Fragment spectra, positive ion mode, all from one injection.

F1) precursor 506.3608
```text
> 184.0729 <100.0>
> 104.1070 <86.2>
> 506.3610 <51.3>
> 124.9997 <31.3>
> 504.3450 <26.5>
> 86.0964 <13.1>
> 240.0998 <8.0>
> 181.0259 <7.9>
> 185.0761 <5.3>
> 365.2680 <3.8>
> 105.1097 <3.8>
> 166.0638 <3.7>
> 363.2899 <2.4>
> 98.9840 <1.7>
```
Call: Lipid LPC O-18:2 (C26H52NO6P, [M+H]+); chains and positions are not fixed. (p = 0.94). tR 7.0 min.
Peaks: m/z 506.3610 C26H53NO6P+ precursor; m/z 240.0998 C8H19NO5P+; m/z 184.0729 C5H15NO4P+; m/z 181.0259 C5H10O5P+; m/z 124.9997 C2H6O4P+; m/z 104.1070 C5H14NO+; m/z 86.0964 C5H12N+

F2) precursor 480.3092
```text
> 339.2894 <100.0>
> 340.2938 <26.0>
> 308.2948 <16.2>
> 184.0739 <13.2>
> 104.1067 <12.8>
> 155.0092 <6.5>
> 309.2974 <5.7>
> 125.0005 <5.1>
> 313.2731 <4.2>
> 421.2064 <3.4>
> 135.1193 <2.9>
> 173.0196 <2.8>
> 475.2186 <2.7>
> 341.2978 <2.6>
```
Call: Composition C23H47NO7P+; not identified further. Class: Glycerophospholipids. (p = 1.00). tR 7.1 min.
Peaks: m/z 339.2894 C21H39O3+ (loss of C2H8NO4P); m/z 313.2731 C19H37O3+ (loss of C4H10NO4P); m/z 308.2948 C20H38NO+ (loss of C3H9O6P); m/z 184.0739 C5H15NO4P+; m/z 125.0005 C2H6O4P+; m/z 104.1067 C5H14NO+

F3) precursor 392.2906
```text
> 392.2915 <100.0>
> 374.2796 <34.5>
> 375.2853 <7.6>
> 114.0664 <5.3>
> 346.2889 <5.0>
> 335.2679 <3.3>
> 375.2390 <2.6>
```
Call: Composition C22H38N3O3+; not identified further. (p = 0.98). tR 5.8 min.
Peaks: m/z 392.2915 C22H38N3O3+ precursor; m/z 374.2796 C22H36N3O2+ (loss of H2O); m/z 335.2679 C20H35N2O2+ (loss of C2H3NO); m/z 114.0664 C4H8N3O+

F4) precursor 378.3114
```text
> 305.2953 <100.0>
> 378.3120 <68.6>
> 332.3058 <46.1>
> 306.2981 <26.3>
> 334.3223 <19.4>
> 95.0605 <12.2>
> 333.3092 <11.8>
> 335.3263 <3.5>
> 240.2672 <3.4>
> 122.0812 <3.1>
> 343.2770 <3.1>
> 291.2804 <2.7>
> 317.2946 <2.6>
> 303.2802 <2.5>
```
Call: Likely formula C22H39N3O2 ([M+H]+, ion C22H40N3O2+). Class: Carboxylic acids and derivatives. (p = 0.97). tR 6.1 min.
Peaks: m/z 378.3120 C22H40N3O2+ precursor; m/z 334.3223 C21H40N3+ (loss of CO2); m/z 332.3058 C21H38N3+ (loss of CH2O2); m/z 305.2953 C20H37N2+ (loss of C2H3NO2); m/z 95.0605 C5H7N2+
Candidates for C22H39N3O2 [M+H]+, with the chance of each: CCCCCCCCCCCCCCCC1NC(C(=O)O)Cc2[nH]cnc21 (in silico): 0.19; other: 0.81

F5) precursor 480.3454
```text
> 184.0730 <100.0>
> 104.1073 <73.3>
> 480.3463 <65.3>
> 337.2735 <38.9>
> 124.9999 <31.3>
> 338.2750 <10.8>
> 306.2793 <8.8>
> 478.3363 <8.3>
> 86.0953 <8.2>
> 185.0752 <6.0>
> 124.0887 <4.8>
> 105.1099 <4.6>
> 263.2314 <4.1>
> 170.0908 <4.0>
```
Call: Likely formula C24H50NO6P ([M+H]+, ion C24H51NO6P+). Class: Glycerophospholipids. (p = 0.96). tR 6.8 min.
Peaks: m/z 480.3463 C24H51NO6P+ precursor; m/z 337.2735 C21H37O3+ (loss of C3H14NO3P); m/z 184.0730 C5H15NO4P+; m/z 124.9999 C2H6O4P+; m/z 104.1073 C5H14NO+; m/z 86.0953 C5H12N+

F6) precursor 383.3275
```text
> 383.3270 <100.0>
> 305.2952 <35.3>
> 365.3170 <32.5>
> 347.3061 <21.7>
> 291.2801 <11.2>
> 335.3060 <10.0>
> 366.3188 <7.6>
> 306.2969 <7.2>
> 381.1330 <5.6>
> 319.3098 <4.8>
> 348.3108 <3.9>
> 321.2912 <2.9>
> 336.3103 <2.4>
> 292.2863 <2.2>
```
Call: Likely formula C22H42N2O3 ([M+H]+, ion C22H43N2O3+). (p = 0.92). tR 6.6 min.
Peaks: m/z 383.3270 C22H43N2O3+ precursor; m/z 365.3170 C22H41N2O2+ (loss of H2O); m/z 347.3061 C22H39N2O+ (loss of 2 H2O); m/z 335.3060 C21H39N2O+ (loss of CH4O2); m/z 319.3098 C21H39N2+ (loss of CH2O2 + H2O); m/z 305.2952 C20H37N2+ (loss of C2H6O3); m/z 291.2801 C19H35N2+ (loss of C3H8O3)

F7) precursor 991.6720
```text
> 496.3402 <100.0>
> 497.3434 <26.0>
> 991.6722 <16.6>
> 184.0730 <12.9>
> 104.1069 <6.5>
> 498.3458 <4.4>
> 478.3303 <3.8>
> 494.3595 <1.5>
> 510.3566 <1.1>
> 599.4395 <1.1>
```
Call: Composition C48H101N2O14P2+; not identified further. Class: Glycerophospholipids. (p = 0.98). tR 7.0 min.
Peaks: m/z 991.6722 C48H101N2O14P2+ precursor; m/z 184.0730 C5H15NO4P+; m/z 104.1069 C5H14NO+

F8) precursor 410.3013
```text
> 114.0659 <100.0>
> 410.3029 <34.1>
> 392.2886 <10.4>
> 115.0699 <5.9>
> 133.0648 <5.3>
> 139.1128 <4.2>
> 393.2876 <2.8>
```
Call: Best formula C22H39N3O4 as [M+H]+; not identified further. tR 5.7 min.
Peaks: m/z 410.3029 C22H40N3O4+ precursor; m/z 392.2886 C22H38N3O3+ (loss of H2O); m/z 133.0648 C9H9O+; m/z 114.0659 C4H8N3O+

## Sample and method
Source given for the study: food metagenome
Mass spectrometer: maXis
Preparation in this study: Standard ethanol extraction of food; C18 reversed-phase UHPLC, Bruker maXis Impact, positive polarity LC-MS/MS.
Extract: ethanol
Method: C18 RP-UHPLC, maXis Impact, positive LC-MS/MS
Material: Pork_NS_as_to_cut_cooked_NS_as_to_fat_eaten
Project: GFOP - Food - Plate13 complex
